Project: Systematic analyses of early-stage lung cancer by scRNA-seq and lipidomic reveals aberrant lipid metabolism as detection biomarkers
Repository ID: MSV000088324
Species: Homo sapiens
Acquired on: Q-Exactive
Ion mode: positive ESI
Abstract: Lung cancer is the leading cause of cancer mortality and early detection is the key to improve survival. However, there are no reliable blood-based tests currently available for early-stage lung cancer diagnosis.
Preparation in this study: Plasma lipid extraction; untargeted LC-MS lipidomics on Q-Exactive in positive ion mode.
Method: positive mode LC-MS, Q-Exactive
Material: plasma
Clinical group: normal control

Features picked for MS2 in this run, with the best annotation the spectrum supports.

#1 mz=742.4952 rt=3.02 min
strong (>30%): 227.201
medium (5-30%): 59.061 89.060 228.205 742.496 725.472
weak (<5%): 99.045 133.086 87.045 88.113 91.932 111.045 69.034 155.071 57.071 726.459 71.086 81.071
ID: Likely formula C36H68O14 ([M+NH4]+, ion C36H72NO14+). (p = 0.90).
Peaks: m/z 742.496 C36H72NO14+ precursor; m/z 725.472 C36H69O14+ (loss of NH3); m/z 227.201 C14H27O2+; m/z 133.086 C6H13O3+; m/z 99.045 C5H7O2+; m/z 89.060 C4H9O2+; m/z 87.045 C4H7O2+

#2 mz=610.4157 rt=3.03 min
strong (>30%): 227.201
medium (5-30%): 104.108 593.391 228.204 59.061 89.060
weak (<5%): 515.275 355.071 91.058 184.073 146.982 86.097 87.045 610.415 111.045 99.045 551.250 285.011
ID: Likely formula C30H56O11 ([M+NH4]+, ion C30H60NO11+). (p = 0.90).
Peaks: m/z 610.415 C30H60NO11+ precursor; m/z 593.391 C30H57O11+ (loss of NH3); m/z 227.201 C14H27O2+; m/z 89.060 C4H9O2+
Structure candidates for C30H56O11 [M+NH4]+, most likely first: CCCCCCCCCCCC(=O)OCCOCCOCCOCCOCCOCCOC(=O)CCCCC(=O)O, p=16%; something else, p=84%

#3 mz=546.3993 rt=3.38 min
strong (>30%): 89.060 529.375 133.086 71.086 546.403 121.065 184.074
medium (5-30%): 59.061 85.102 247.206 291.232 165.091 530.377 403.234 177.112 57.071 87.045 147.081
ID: Level 3: related to the [M+NH4]+ ion of Nonoxynol-9, CCCCCCCCCc1ccc(OCCOCCOCCOCCOCCOCCOCCOCCOCCO)cc1, with -C4H8O2 (-88.0524 Da). (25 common, 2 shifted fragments) Likely C29H52O8, observed as [M+NH4]+. The link is tentative.
Peaks: m/z 546.403 C29H56NO8+ precursor; m/z 529.375 C29H53O8+ (loss of NH3); m/z 403.234 C20H35O8+; m/z 291.232 C19H31O2+; m/z 247.206 C17H27O+; m/z 165.091 C10H13O2+; m/z 147.081 C10H11O+; m/z 121.065 C8H9O+; m/z 87.045 C4H7O2+; m/z 85.102 C6H13+; m/z 71.086 C5H11+; m/z 57.071 C4H9+

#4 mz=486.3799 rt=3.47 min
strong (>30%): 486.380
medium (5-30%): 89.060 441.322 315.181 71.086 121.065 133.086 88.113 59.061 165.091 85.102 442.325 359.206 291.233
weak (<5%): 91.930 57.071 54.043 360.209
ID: Composition C27H52NO6+; not identified further. (p = 0.94).
Peaks: m/z 486.380 C27H52NO6+ precursor; m/z 441.322 C25H45O6+ (loss of C2H7N); m/z 315.181 C16H27O6+; m/z 165.091 C10H13O2+; m/z 121.065 C8H9O+; m/z 85.102 C6H13+; m/z 71.086 C5H11+; m/z 57.071 C4H9+

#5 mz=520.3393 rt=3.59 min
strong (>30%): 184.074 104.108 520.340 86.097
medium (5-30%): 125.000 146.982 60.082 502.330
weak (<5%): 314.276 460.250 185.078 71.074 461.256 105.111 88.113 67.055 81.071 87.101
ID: Likely formula C26H50NO7P ([M+H]+, ion C26H51NO7P+). Likely class: Glycerophospholipids. (p = 0.97).
Peaks: m/z 520.340 C26H51NO7P+ precursor; m/z 502.330 C26H49NO6P+ (loss of H2O); m/z 184.074 C5H15NO4P+; m/z 125.000 C2H6O4P+; m/z 104.108 C5H14NO+; m/z 86.097 C5H12N+; m/z 60.082 C3H10N+

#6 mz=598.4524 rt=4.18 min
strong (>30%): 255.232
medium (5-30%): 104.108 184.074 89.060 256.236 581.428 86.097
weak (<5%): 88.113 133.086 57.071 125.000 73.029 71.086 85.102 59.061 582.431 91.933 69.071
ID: Composition C30H64NO10+; not identified further. Likely class: Fatty Acyls. (p = 0.97).
Peaks: m/z 581.428 C30H61O10+ (loss of NH3); m/z 255.232 C16H31O2+; m/z 184.074 C9H12O4+•; m/z 133.086 C6H13O3+; m/z 89.060 C4H9O2+; m/z 57.071 C4H9+

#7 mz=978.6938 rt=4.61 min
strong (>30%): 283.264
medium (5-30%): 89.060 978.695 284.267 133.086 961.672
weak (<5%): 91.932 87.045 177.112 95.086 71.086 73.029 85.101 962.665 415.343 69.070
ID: Likely formula C48H96O18 ([M+NH4]+, ion C48H100NO18+). (p = 0.91).
Peaks: m/z 978.695 C48H100NO18+ precursor; m/z 961.672 C48H97O18+ (loss of NH3); m/z 283.264 C18H35O2+; m/z 133.086 C6H13O3+; m/z 89.060 C4H9O2+
Structure candidates for C48H96O18 [M+NH4]+, most likely first: CCCCCCCCCCCCCCCC(=O)OCCOCCOCCOCCOCCOCCOCCOCCOCCOCCOCCOCCOCCOCCOCCOCCO (in silico), p=22%; something else, p=78%

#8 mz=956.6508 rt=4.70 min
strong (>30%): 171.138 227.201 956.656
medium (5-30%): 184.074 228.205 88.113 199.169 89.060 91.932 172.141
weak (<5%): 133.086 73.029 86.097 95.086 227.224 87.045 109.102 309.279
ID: Composition C46H95NNaO17+; not identified further. This ion alone may not settle the call. (p = 0.94).
Peaks: m/z 956.656 C46H95NNaO17+ precursor; m/z 227.201 C14H27O2+; m/z 199.169 C12H23O2+; m/z 171.138 C10H19O2+; m/z 89.060 C4H9O2+; m/z 88.113 C5H14N+

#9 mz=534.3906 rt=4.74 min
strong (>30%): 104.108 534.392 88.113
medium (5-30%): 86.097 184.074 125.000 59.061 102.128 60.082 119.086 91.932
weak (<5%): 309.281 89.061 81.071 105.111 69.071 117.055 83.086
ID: Composition C28H57NO6P+; not identified further. Likely class: Glycerophospholipids. (p = 0.99).
Peaks: m/z 534.392 C28H57NO6P+ precursor; m/z 309.281 C20H37O2+; m/z 184.074 C5H15NO4P+; m/z 125.000 C2H6O4P+; m/z 119.086 C9H11+; m/z 104.108 C5H14NO+; m/z 102.128 C6H16N+; m/z 88.113 C5H14N+; m/z 86.097 C5H12N+; m/z 60.082 C3H10N+

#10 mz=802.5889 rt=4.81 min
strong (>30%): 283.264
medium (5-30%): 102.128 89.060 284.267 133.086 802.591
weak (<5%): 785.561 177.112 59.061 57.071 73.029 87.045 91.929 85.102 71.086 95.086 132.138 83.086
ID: Composition C40H84NO14+; not identified further. Likely class: Fatty Acyls. (p = 0.98).
Peaks: m/z 802.591 C40H84NO14+ precursor; m/z 283.264 C18H35O2+; m/z 133.086 C6H13O3+; m/z 89.060 C4H9O2+

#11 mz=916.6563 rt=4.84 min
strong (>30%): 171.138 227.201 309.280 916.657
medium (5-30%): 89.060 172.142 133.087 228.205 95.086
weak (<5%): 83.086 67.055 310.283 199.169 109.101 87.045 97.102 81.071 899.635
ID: Likely formula C46H90O16 ([M+NH4]+, ion C46H94NO16+). (p = 0.93).
Peaks: m/z 916.657 C46H94NO16+ precursor; m/z 309.280 C20H37O2+; m/z 227.201 C14H27O2+; m/z 171.138 C10H19O2+; m/z 133.087 C6H13O3+; m/z 95.086 C7H11+; m/z 89.060 C4H9O2+; m/z 83.086 C6H11+; m/z 67.055 C5H7+
Structure candidates for C46H90O16 [M+NH4]+, most likely first: CCCCCCCCCCCC(=O)OCCOCCOCCOCCOCCOCCOCCOCCOCCOCCOCCOCCOCCOC(=O)CCCCCCC (in silico), p=22%; something else, p=78%

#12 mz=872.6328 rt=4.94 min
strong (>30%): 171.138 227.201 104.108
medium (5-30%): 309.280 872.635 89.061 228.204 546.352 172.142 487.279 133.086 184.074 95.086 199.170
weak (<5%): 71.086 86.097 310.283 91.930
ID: Composition C44H90NO15+; not identified further. (p = 0.96).
Peaks: m/z 872.635 C44H90NO15+ precursor; m/z 546.352 C24H52NO12+; m/z 487.279 C21H43O12+; m/z 309.280 C20H37O2+; m/z 227.201 C14H27O2+; m/z 199.170 C12H23O2+; m/z 171.138 C10H19O2+; m/z 133.086 C6H13O3+; m/z 95.086 C7H11+; m/z 89.061 C4H9O2+
